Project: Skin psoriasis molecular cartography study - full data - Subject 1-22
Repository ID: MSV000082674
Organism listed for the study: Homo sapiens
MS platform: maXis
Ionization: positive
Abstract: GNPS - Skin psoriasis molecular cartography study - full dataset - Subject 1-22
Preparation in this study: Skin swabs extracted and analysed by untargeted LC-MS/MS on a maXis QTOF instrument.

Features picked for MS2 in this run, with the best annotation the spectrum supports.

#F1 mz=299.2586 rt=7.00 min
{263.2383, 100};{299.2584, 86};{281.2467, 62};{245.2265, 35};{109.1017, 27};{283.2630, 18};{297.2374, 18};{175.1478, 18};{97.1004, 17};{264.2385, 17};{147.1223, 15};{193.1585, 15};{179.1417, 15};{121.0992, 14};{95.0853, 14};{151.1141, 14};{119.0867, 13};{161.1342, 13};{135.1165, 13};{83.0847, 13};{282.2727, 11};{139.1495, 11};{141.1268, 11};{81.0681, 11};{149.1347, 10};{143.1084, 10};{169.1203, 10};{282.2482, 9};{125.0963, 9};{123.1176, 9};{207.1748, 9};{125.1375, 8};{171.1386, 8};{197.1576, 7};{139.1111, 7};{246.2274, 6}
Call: Composition C18H35O3+; not identified further. Estimated probability 0.99.
Peaks: 299.2584 = C18H35O3+ precursor; 281.2467 = C18H33O2+ (H2O lost); 263.2383 = C18H31O+ (2 H2O lost); 245.2265 = C18H29+ (3 H2O lost); 171.1386 = C10H19O2+ (C8H16O lost); 141.1268 = C9H17O+ (C9H18O2 lost); 139.1111 = C9H15O+ (C9H20O2 lost); 135.1165 = C10H15+ (C8H20O3 lost); 125.0963 = C8H13O+ (C10H22O2 lost); 123.1176 = C9H15+ (C9H20O3 lost); 109.1017 = C8H13+ (C10H22O3 lost); 97.1004 = C7H13+; 95.0853 = C7H11+; 83.0847 = C6H11+

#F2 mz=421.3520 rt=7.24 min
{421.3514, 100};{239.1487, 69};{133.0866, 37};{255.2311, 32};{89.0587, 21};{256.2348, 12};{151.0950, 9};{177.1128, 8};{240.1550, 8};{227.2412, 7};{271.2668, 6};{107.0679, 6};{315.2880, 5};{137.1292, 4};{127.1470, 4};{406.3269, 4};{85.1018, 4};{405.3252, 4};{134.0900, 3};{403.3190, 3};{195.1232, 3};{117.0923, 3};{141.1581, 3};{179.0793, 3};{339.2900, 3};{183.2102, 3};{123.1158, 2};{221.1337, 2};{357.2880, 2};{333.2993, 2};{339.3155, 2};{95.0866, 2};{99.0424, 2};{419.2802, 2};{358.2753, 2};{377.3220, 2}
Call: Likely formula C23H48O6 ([M+H]+, ion C23H49O6+). Likely class: Organooxygen compounds. Estimated probability 0.92.
Peaks: 421.3514 = C23H49O6+ precursor; 315.2880 = C19H39O3+ (C4H10O3 lost); 239.1487 = C10H23O6+ (C13H26 lost); 195.1232 = C8H19O5+; 127.1470 = C9H19+; 85.1018 = C6H13+
Structure candidates for C23H48O6 [M+H]+, most likely first: 2-[2-[2-[2-(2-tridecoxyethoxy)ethoxy]ethoxy]ethoxy]ethanol, CCCCCCCCCCCCCOCCOCCOCCOCCOCCO 0.46; CC(C)CC(C)CC(C)CC(C)COCCOCCOCCOCCOCCO 0.04; CC(C)CC(C)CCCC(C)CCOCCOCCOCCOCCOCCO 0.03; not listed 0.47

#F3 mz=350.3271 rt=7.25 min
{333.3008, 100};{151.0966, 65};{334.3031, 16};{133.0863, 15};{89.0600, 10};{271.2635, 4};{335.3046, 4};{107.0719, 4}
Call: Likely formula C19H40O4 ([M+NH4]+, ion C19H44NO4+). Likely class: Organooxygen compounds. Estimated probability 0.99.
Peaks: 333.3008 = C19H41O4+ (NH3 lost); 151.0966 = C6H15O4+ (C13H29N lost)
Structure candidates for C19H40O4 [M+NH4]+, most likely first: 2-[2-(2-tridecoxyethoxy)ethoxy]ethanol, CCCCCCCCCCCCCOCCOCCOCCO 0.50; 2-[2-[2-(11-methyldodecoxy)ethoxy]ethoxy]ethanol, CC(C)CCCCCCCCCCOCCOCCOCCO 0.08; not listed 0.42

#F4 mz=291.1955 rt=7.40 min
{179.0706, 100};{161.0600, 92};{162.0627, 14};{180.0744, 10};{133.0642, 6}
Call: Best structure, with high confidence: Octinoxate, CCCCC(CC)COC(=O)C=Cc1ccc(OC)cc1 (C18H26O3, [M+H]+). Likely class: Cinnamic acids and derivatives. Estimated probability 1.00.
Peaks: 179.0706 = C10H11O3+ (C8H16 lost); 161.0600 = C10H9O2+ (C8H18O lost); 133.0642 = C9H9O+ (C9H18O2 lost)
Structure candidates for C18H26O3 [M+H]+, most likely first: Octinoxate, CCCCC(CC)COC(=O)C=Cc1ccc(OC)cc1 1.00; not listed 0.00

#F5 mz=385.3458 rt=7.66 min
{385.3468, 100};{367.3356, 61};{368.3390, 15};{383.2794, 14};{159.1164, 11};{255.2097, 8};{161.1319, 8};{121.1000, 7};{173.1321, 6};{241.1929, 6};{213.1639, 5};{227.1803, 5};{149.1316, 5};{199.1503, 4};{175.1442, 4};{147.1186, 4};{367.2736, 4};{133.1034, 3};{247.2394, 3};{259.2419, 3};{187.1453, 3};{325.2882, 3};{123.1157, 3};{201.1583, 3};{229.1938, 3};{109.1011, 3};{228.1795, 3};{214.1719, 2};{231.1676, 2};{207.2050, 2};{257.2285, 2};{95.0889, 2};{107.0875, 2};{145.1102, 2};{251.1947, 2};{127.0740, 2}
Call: Composition C27H45O+; not identified further. Likely class: Steroids and steroid derivatives. Estimated probability 1.00.
Peaks: 385.3468 = C27H45O+ precursor; 367.3356 = C27H43+ (H2O lost); 325.2882 = C24H37+ (C3H8O lost); 259.2419 = C19H31+ (C8H14O lost); 255.2097 = C19H27+ (C8H18O lost); 241.1929 = C18H25+ (C9H20O lost); 229.1938 = C17H25+ (C10H20O lost); 227.1803 = C17H23+ (C10H22O lost); 213.1639 = C16H21+ (C11H24O lost); 173.1321 = C13H17+; 161.1319 = C12H17+; 159.1164 = C12H15+; 149.1316 = C11H17+; 123.1157 = C9H15+; 121.1000 = C9H13+; 109.1011 = C8H13+

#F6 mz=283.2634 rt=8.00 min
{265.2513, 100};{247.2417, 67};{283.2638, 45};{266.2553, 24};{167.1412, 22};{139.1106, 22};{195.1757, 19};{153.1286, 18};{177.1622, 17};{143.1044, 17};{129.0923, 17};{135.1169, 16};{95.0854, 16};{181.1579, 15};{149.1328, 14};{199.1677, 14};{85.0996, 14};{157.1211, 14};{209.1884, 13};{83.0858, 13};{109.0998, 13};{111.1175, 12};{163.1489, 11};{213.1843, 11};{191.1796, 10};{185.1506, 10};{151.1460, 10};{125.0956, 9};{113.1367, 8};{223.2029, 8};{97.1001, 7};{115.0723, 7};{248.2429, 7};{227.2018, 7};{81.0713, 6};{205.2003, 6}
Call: Composition C18H35O2+; not identified further. Estimated probability 1.00.
Peaks: 283.2638 = C18H35O2+ precursor; 265.2513 = C18H33O+ (H2O lost); 247.2417 = C18H31+ (2 H2O lost); 227.2018 = C14H27O2+ (C4H8 lost); 213.1843 = C13H25O2+ (C5H10 lost); 209.1884 = C14H25O+ (C4H10O lost); 199.1677 = C12H23O2+ (C6H12 lost); 181.1579 = C12H21O+ (C6H14O lost); 157.1211 = C9H17O2+ (C9H18 lost); 149.1328 = C11H17+ (C7H18O2 lost); 139.1106 = C9H15O+ (C9H20O lost); 135.1169 = C10H15+ (C8H20O2 lost); 125.0956 = C8H13O+ (C10H22O lost); 111.1175 = C8H15+ (C10H20O2 lost); 109.0998 = C8H13+ (C10H22O2 lost); 97.1001 = C7H13+ (C11H22O2 lost); 95.0854 = C7H11+ (C11H24O2 lost); 83.0858 = C6H11+

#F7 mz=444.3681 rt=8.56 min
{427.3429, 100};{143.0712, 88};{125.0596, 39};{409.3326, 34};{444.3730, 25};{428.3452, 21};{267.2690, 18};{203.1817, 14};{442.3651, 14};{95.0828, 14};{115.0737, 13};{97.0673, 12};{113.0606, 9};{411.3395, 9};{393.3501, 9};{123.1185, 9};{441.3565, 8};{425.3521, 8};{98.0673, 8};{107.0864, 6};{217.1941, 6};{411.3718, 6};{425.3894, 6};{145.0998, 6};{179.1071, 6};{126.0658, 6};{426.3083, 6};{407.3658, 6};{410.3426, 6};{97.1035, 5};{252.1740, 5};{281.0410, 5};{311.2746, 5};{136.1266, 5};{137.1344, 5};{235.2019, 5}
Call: Likely formula C25H46O5 ([M+NH4]+, ion C25H50NO5+). Likely class: Fatty Acyls. Estimated probability 0.94.
Peaks: 444.3730 = C25H50NO5+ precursor; 427.3429 = C25H47O5+ (NH3 lost); 409.3326 = C25H45O4+ (H2O + NH3 lost); 311.2746 = C23H35+ (C2H15NO5 lost); 267.2690 = C18H35O+ (C7H15NO4 lost); 217.1941 = C16H25+; 179.1071 = C11H15O2+; 145.0998 = C11H13+; 143.0712 = C7H11O3+; 125.0596 = C7H9O2+; 113.0606 = C6H9O2+; 107.0864 = C8H11+

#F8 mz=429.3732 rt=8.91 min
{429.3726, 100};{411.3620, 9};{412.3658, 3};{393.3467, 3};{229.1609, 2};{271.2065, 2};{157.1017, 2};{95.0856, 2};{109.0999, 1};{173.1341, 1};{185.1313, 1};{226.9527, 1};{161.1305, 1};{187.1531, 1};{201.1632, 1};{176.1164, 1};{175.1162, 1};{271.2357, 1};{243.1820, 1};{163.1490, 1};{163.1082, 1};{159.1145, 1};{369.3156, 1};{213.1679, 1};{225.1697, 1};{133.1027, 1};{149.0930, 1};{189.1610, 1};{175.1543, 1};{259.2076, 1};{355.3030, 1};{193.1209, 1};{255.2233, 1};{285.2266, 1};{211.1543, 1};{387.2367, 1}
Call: Composition C29H49O2+; not identified further. Estimated probability 0.97.
Peaks: 429.3726 = C29H49O2+ precursor; 411.3620 = C29H47O+ (H2O lost); 369.3156 = C26H41O+ (C3H8O lost); 271.2065 = C19H27O+ (C10H22O lost); 201.1632 = C15H21+; 193.1209 = C12H17O2+; 185.1313 = C14H17+; 163.1490 = C12H19+; 157.1017 = C12H13+; 109.0999 = C8H13+; 95.0856 = C7H11+

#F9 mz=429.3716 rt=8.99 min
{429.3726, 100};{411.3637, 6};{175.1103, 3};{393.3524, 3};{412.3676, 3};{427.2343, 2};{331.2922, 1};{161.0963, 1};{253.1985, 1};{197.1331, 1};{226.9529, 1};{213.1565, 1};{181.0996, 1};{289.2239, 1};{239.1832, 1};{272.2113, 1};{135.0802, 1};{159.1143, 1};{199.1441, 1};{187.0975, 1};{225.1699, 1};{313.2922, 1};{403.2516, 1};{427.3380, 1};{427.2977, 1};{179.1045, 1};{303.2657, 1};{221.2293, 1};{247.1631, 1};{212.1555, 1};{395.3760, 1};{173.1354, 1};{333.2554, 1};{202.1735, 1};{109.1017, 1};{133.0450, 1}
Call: Composition C29H49O2+; not identified further. Estimated probability 0.95.
Peaks: 429.3726 = C29H49O2+ precursor; 411.3637 = C29H47O+ (H2O lost); 393.3524 = C29H45+ (2 H2O lost); 303.2657 = C21H35O+ (C8H14O lost); 272.2113 = C19H28O+•; 212.1555 = C16H20+•; 197.1331 = C15H17+; 181.0996 = C14H13+; 175.1103 = C12H15O+; 161.0963 = C11H13O+; 135.0802 = C9H11O+; 109.1017 = C8H13+
